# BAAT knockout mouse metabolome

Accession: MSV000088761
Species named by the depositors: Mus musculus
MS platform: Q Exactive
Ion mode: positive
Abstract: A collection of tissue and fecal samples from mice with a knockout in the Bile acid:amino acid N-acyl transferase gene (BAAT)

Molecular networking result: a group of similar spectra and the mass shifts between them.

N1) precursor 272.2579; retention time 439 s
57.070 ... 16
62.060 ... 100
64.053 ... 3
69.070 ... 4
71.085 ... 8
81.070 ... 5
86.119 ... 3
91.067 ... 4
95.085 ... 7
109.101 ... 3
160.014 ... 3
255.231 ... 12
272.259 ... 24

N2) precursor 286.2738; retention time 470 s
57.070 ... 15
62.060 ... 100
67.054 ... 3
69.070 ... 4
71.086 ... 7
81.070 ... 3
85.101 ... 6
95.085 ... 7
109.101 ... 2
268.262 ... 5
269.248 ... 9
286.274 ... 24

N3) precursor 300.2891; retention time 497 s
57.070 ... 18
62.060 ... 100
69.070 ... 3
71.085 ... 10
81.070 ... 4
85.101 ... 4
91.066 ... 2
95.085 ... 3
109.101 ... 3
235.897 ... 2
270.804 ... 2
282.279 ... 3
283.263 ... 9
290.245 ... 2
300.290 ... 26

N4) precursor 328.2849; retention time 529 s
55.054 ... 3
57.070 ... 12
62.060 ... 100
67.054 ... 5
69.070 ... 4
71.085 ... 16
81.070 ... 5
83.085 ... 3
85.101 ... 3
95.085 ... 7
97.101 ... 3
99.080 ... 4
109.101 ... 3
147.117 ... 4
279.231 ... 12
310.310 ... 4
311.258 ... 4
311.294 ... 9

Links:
N3 vs N1: delta m/z 28.031, +C2H4
N2 vs N1: delta m/z 14.016, +CH2
N4 vs N3: delta m/z 27.996, +CO

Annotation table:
N1: Level 2: Myristoyl Ethanolamide | C16H33NO2 | [M+H]+ | CCCCCCCCCCCCCC(=O)NCCO Branching and double-bond position are not determined by this spectrum.
N3: Losses: H3N (ammonia) to 283.263. Putatively Palmitoylethanolamide (C18H37NO2, [M+H]+): CCCCCCCCCCCCCCCC(=O)NCCO The spectrum does not place double bonds or branches.
N2: Pentadecanoyl Ethanolamide, C17H35NO2, [M+H]+, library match (level 2). SMILES CCCCCCCCCCCCCCC(=O)NCCO The spectrum does not place double bonds or branches.
N4: Ion C19H38NO3+, likely [M+H]+ of C19H37NO3; structure open.
